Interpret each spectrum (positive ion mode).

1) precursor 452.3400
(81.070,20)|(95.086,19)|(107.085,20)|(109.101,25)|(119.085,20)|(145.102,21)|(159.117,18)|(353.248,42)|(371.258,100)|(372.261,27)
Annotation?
The ion is C26H46NO5+. Estimated probability 0.92. Eluted at 4.1 min.
Peak assignments: 371.258: C24H35O3+ loss of C2H11NO2 | 353.248: C24H33O2+ loss of C2H13NO3 | 159.117: C12H15+ | 145.102: C11H13+ | 119.085: C9H11+ | 109.101: C8H13+ | 107.085: C8H11+ | 95.086: C7H11+ | 81.070: C6H9+

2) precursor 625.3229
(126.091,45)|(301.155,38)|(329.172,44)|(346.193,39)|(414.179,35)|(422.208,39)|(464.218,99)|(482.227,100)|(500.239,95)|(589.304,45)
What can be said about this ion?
Ion C33H45N4O8+, likely [M+H]+ of C33H44N4O8; structure open. Likely class: Tetrapyrroles and derivatives. Estimated probability 0.98. Eluted at 4.1 min.
Peak assignments: 589.304: C33H41N4O6+ loss of 2 H2O | 500.239: C26H34N3O7+ | 482.227: C26H32N3O6+ | 464.218: C26H30N3O5+ | 422.208: C24H28N3O4+ | 414.179: C22H26N2O6+• | 329.172: C15H25N2O6+ | 301.155: C17H21N2O3+ | 126.091: C7H12NO+

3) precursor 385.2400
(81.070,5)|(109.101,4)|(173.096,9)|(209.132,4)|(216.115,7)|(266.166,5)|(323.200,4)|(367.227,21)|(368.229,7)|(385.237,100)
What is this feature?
The ion is C24H33O4+. Estimated probability 0.97. Eluted at 4.2 min.
Peak assignments: 385.237: C24H33O4+ (precursor) | 367.227: C24H31O3+ loss of H2O | 323.200: C22H27O2+ loss of C2H6O2 | 266.166: C19H22O+• | 216.115: C14H16O2+• | 209.132: C16H17+ | 173.096: C12H13O+ | 109.101: C8H13+ | 81.070: C6H9+

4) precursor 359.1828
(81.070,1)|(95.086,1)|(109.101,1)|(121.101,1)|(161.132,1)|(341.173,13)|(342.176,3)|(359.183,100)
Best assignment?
Ion C19H28NaO5+, likely [M+Na]+ of C19H28O5; structure open. Estimated probability 0.94. Eluted at 4.3 min.
Peak assignments: 359.183: C19H28NaO5+ (precursor) | 341.173: C19H26NaO4+ loss of H2O | 161.132: C12H17+ | 121.101: C9H13+ | 109.101: C8H13+ | 95.086: C7H11+ | 81.070: C6H9+

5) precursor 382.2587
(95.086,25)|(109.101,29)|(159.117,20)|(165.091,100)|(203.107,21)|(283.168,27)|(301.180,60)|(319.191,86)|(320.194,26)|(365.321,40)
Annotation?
Ion C21H36NO5+, likely [M+NH4]+ of C21H32O5; structure open. Likely class: Benzopyrans. Estimated probability 0.96. Eluted at 4.4 min.
Peak assignments: 319.191: C19H27O4+ loss of C2H9NO | 301.180: C19H25O3+ loss of C2H11NO2 | 283.168: C19H23O2+ loss of C2H13NO3 | 203.107: C13H15O2+ | 165.091: C10H13O2+ | 159.117: C12H15+ | 109.101: C8H13+ | 95.086: C7H11+

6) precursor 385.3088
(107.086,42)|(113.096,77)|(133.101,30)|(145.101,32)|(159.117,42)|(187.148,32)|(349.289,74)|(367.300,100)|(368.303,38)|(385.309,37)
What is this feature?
The ion is C26H41O2+. Likely class: Steroids and steroid derivatives. Estimated probability 0.99. Eluted at 4.4 min.
Ranked candidates for C26H44O4 [M+H-2H2O]+: CCC(=O)CCC(C)C1CCC2C3C(O)CC4CC(O)CCC4(C)C3CC(O)C12C, p=42% | CCC(=O)CCC(C)C1CCC2C3CC(O)C4CC(O)CCC4(C)C3CC(O)C12C, p=5% | CC(=O)CCC(C)C1CCC2C3C(O)CC4(C)CC(O)CCC4(C)C3CC(O)C12C, p=4% | CCC(=O)CCC(C)C1CCC2C3CC(O)C4(O)CC(O)CCC4(C)C3CCC12C (in silico), p=3% | other, p=46%
Peak assignments: 385.309: C26H41O2+ (precursor) | 367.300: C26H39O+ loss of H2O | 349.289: C26H37+ loss of 2 H2O | 187.148: C14H19+ | 159.117: C12H15+ | 145.101: C11H13+ | 133.101: C10H13+ | 113.096: C7H13O+ | 107.086: C8H11+

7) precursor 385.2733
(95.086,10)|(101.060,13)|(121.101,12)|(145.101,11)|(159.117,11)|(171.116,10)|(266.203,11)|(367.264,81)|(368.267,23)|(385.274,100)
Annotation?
Level 3: related to the [M+H-2H2O]+ ion of cholic acid, CC(CCC(=O)O)C1CCC2C3C(O)CC4CC(O)CCC4(C)C3CC(O)C12C, with +C (+12.0000 Da). That gives C25H37O3+. The formula is firmer than the structure. Eluted at 4.4 min.
Peak assignments: 385.274: C25H37O3+ (precursor) | 367.264: C25H35O2+ loss of H2O | 266.203: C20H26+• | 171.116: C13H15+ | 159.117: C12H15+ | 145.101: C11H13+ | 121.101: C9H13+

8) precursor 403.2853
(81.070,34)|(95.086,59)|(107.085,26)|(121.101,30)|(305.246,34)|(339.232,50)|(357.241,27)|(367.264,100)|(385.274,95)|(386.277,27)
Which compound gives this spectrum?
The ion is C25H39O4+. Likely class: Steroids and steroid derivatives. Estimated probability 1.00. Eluted at 4.4 min.
Peak assignments: 385.274: C25H37O3+ loss of H2O | 367.264: C25H35O2+ loss of 2 H2O | 357.241: C23H33O3+ loss of C2H6O | 339.232: C23H31O2+ loss of C2H8O2 | 305.246: C20H33O2+ loss of C5H6O2 | 121.101: C9H13+ | 107.085: C8H11+ | 95.086: C7H11+ | 81.070: C6H9+

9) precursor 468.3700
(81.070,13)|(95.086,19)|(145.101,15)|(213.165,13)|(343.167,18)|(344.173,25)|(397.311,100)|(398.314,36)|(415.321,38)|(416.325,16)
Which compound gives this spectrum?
trihydroxycholestanoic acid, CC(CCCC(C)C1CCC2C3C(O)CC4CC(O)CCC4(C)C3CC(O)C12C)C(=O)O or a close isomer (C27H46O5, [M+NH4]+). Likely class: Steroids and steroid derivatives. Estimated probability 0.95. Eluted at 4.4 min.
Ranked candidates for C27H46O5 [M+NH4]+: trihydroxycholestanoic acid, CC(CCCC(C)C1CCC2C3C(O)CC4CC(O)CCC4(C)C3CC(O)C12C)C(=O)O, p=38% | CC(CCCC(C)C1CC(O)C2C3C(O)CC4CC(O)CCC4(C)C3CCC12C)C(=O)O, p=3% | other, p=59%
Peak assignments: 415.321: C27H43O3+ loss of 2 H2O + NH3 | 397.311: C27H41O2+ loss of H9NO3 | 213.165: C16H21+ | 145.101: C11H13+ | 95.086: C7H11+ | 81.070: C6H9+

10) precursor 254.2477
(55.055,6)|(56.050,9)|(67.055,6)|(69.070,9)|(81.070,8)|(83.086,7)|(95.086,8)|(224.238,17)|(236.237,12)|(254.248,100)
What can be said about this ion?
The ion is C16H32NO+. Estimated probability 1.00. Eluted at 4.6 min.
Peak assignments: 254.248: C16H32NO+ (precursor) | 236.237: C16H30N+ loss of H2O | 224.238: C15H30N+ loss of CH2O | 95.086: C7H11+ | 83.086: C6H11+ | 81.070: C6H9+ | 69.070: C5H9+ | 67.055: C5H7+ | 56.050: C3H6N+ | 55.055: C4H7+

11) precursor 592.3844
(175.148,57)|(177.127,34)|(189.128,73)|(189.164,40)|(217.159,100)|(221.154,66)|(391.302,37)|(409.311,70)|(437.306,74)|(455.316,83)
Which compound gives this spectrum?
The ion is C33H54NO8+. Estimated probability 0.95. Eluted at 4.7 min.
Peak assignments: 455.316: C29H43O4+ | 409.311: C28H41O2+ | 221.154: C14H21O2+ | 217.159: C15H21O+ | 189.164: C14H21+ | 189.128: C13H17O+ | 177.127: C12H17O+ | 175.148: C13H19+

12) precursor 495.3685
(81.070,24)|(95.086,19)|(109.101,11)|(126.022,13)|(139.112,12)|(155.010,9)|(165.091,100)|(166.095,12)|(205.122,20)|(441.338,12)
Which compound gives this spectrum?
Ion C29H51O6+, likely [M+H]+ of C29H50O6; structure open. Likely class: Prenol lipids. Estimated probability 0.92. Eluted at 4.7 min.
Peak assignments: 441.338: C29H45O3+ loss of 3 H2O | 205.122: C13H17O2+ | 165.091: C10H13O2+ | 139.112: C9H15O+ | 109.101: C8H13+ | 95.086: C7H11+ | 81.070: C6H9+

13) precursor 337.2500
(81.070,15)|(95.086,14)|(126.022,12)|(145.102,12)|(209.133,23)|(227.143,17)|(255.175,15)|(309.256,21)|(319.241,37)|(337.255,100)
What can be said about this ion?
The ion is C24H33O+. Estimated probability 0.96. Eluted at 4.8 min.
Peak assignments: 337.255: C24H33O+ (precursor) | 319.241: C24H31+ loss of H2O | 309.256: C23H33+ loss of CO | 255.175: C18H23O+ loss of C6H10 | 227.143: C16H19O+ | 209.133: C16H17+ | 145.102: C11H13+ | 95.086: C7H11+ | 81.070: C6H9+

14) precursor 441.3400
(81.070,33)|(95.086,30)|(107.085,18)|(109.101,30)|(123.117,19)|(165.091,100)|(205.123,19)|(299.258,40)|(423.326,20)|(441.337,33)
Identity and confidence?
The ion is C29H45O3+. Estimated probability 0.99. Eluted at 4.9 min.
Ranked candidates for C29H44O3 [M+H]+: Vatiquinone, CC(C)=CCCC(C)=CCCC(C)=CCCC(C)(O)CCC1=C(C)C(=O)C(C)=C(C)C1=O, p=18% | 13'-hydroxy-alpha-tocotrienol, CC(=CCCC(C)=CCCC(C)=CCCC1(C)CCc2c(C)c(O)c(C)c(C)c2O1)CO, p=3% | other, p=79%
Peak assignments: 441.337: C29H45O3+ (precursor) | 423.326: C29H43O2+ loss of H2O | 299.258: C18H35O3+ | 205.123: C13H17O2+ | 165.091: C10H13O2+ | 123.117: C9H15+ | 109.101: C8H13+ | 107.085: C8H11+ | 95.086: C7H11+ | 81.070: C6H9+

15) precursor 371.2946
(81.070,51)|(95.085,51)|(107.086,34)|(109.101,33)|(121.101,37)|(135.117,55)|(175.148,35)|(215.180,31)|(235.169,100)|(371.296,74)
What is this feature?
Ion C25H39O2+, likely [M+H-2H2O]+ of C25H42O4; structure open. Likely class: Steroids and steroid derivatives. Estimated probability 0.82. Eluted at 5.1 min.
Ranked candidates for C25H42O4 [M+H-2H2O]+: Homochenodeoxycholic acid, CC(CCCC(=O)O)C1CCC2C3C(O)CC4CC(O)CCC4(C)C3CCC12C, p=7% | CC(CC(C)C1CCC2C3C(O)CC4CC(O)CCC4(C)C3CCC12C)C(=O)O, p=6% | CC(CCC(=O)O)C1CCCC2C3C(O)CC4CC(O)CCC4(C)C3CCC12C, p=5% | other, p=82%
Peak assignments: 371.296: C25H39O2+ (precursor) | 235.169: C15H23O2+ | 215.180: C16H23+ | 175.148: C13H19+ | 135.117: C10H15+ | 121.101: C9H13+ | 109.101: C8H13+ | 107.086: C8H11+ | 95.085: C7H11+ | 81.070: C6H9+

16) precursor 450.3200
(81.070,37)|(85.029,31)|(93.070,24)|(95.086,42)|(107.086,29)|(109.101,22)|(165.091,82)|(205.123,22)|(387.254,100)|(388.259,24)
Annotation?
The ion is C26H44NO5+. Estimated probability 0.98. Eluted at 5.2 min.
Peak assignments: 387.254: C24H35O4+ loss of C2H9NO | 205.123: C13H17O2+ | 165.091: C10H13O2+ | 109.101: C8H13+ | 107.086: C8H11+ | 95.086: C7H11+ | 93.070: C7H9+ | 85.029: C4H5O2+ | 81.070: C6H9+

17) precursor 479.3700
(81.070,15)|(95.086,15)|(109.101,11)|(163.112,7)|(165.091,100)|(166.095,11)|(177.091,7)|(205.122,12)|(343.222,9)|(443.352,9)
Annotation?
Ion C29H51O5+, likely [M+H]+ of C29H50O5; structure open. Likely class: Prenol lipids. Estimated probability 0.96. Eluted at 5.5 min.
Ranked candidates for C29H50O5 [M+H]+: Cc1c(C)c2c(c(C)c1O)CCC(C)(CCCC(C)CCCC(C)(O)CCC(O)C(C)(C)O)O2, p=30% | Cc1c(C)c2c(c(C)c1O)CCC(C)(CCCC(CO)CCCC(CO)CCCC(C)CO)O2, p=12% | CCC(O)C(O)CCC(C)(O)CCCC(C)CCCC1(C)CCc2c(C)c(O)c(C)c(C)c2O1, p=6% | other, p=52%
Peak assignments: 443.352: C29H47O3+ loss of 2 H2O | 205.122: C13H17O2+ | 177.091: C11H13O2+ | 165.091: C10H13O2+ | 163.112: C11H15O+ | 109.101: C8H13+ | 95.086: C7H11+ | 81.070: C6H9+

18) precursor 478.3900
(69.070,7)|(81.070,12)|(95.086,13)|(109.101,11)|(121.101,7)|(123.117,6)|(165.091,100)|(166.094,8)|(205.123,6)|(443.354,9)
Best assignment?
Ion C29H52NO4+, likely [M+NH4]+ of C29H48O4; structure open. Likely class: Prenol lipids. Estimated probability 0.99. Eluted at 5.5 min.
Ranked candidates for C29H48O4 [M+NH4]+: 13'-carboxy-alpha-tocopherol, Cc1c(C)c2c(c(C)c1O)CCC(C)(CCCC(C)CCCC(C)CCCC(C)C(=O)O)O2, p=48% | other, p=52%
Peak assignments: 443.354: C29H47O3+ loss of H2O + NH3 | 205.123: C13H17O2+ | 165.091: C10H13O2+ | 123.117: C9H15+ | 121.101: C9H13+ | 109.101: C8H13+ | 95.086: C7H11+ | 81.070: C6H9+ | 69.070: C5H9+

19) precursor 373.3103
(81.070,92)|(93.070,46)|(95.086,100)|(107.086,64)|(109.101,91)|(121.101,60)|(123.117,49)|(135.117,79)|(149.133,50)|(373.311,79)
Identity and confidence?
The ion is C25H41O2+. Estimated probability 1.00. Eluted at 5.6 min.
Peak assignments: 373.311: C25H41O2+ (precursor) | 149.133: C11H17+ | 135.117: C10H15+ | 123.117: C9H15+ | 121.101: C9H13+ | 109.101: C8H13+ | 107.086: C8H11+ | 95.086: C7H11+ | 93.070: C7H9+ | 81.070: C6H9+

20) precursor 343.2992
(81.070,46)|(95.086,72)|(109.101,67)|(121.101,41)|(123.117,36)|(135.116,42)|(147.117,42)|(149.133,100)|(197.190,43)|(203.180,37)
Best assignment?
The ion is C24H39O+. Likely class: Steroids and steroid derivatives. Estimated probability 1.00. Eluted at 5.7 min.
Peak assignments: 203.180: C15H23+ | 197.190: C13H25O+ | 149.133: C11H17+ | 147.117: C11H15+ | 135.116: C10H15+ | 123.117: C9H15+ | 121.101: C9H13+ | 109.101: C8H13+ | 95.086: C7H11+ | 81.070: C6H9+

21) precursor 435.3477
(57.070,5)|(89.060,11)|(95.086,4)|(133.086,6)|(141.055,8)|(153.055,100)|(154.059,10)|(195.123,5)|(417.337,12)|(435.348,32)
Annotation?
The ion is C27H47O4+. Estimated probability 0.98. Eluted at 5.7 min.
Peak assignments: 435.348: C27H47O4+ (precursor) | 417.337: C27H45O3+ loss of H2O | 153.055: C8H9O3+ | 141.055: C7H9O3+ | 95.086: C7H11+ | 57.070: C4H9+

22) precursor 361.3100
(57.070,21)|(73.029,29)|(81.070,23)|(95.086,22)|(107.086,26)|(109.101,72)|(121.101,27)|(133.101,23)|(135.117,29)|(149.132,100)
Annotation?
The ion is C24H41O2+. Estimated probability 0.99. Eluted at 5.7 min.
Peak assignments: 149.132: C11H17+ | 135.117: C10H15+ | 133.101: C10H13+ | 121.101: C9H13+ | 109.101: C8H13+ | 107.086: C8H11+ | 95.086: C7H11+ | 81.070: C6H9+ | 73.029: C3H5O2+ | 57.070: C4H9+

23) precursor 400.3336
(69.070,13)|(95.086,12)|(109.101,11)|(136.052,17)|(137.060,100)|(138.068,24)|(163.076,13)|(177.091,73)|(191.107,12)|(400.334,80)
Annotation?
Level 4: C27H44O2+. Eluted at 5.7 min.
Peak assignments: 400.334: C27H44O2+ (precursor) | 191.107: C12H15O2+ | 177.091: C11H13O2+ | 163.076: C10H11O2+ | 138.068: C8H10O2+• | 137.060: C8H9O2+ | 136.052: C8H8O2+• | 109.101: C8H13+ | 95.086: C7H11+ | 69.070: C5H9+

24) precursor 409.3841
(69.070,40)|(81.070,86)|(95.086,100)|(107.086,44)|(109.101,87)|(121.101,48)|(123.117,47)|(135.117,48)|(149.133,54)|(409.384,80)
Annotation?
The ion is C30H49+. Estimated probability 1.00. Eluted at 5.8 min.
Peak assignments: 409.384: C30H49+ (precursor) | 149.133: C11H17+ | 135.117: C10H15+ | 123.117: C9H15+ | 121.101: C9H13+ | 109.101: C8H13+ | 107.086: C8H11+ | 95.086: C7H11+ | 81.070: C6H9+ | 69.070: C5H9+

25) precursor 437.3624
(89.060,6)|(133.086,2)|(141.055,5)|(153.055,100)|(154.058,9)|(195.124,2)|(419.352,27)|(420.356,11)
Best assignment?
Ion C27H49O4+, likely [M+H]+ of C27H48O4; structure open. Estimated probability 0.98. Eluted at 5.9 min.
Peak assignments: 419.352: C27H47O3+ loss of H2O | 153.055: C8H9O3+ | 141.055: C7H9O3+

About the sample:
Organism: Mus musculus
MS platform: Q Exactive
Preparation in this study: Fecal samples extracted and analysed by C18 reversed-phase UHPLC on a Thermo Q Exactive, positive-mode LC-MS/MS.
Sample metadata: latitude and longitude as deposited: 42.06 N, 87.67 W; method: C18 RP UHPLC, Q Exactive, positive mode; material: feces; time: day 4 of sleep disruption; treatment: control (no sleep disruption); strain: C57BL/6N; medium: high-fat diet
Dataset: ONR MouseStudy
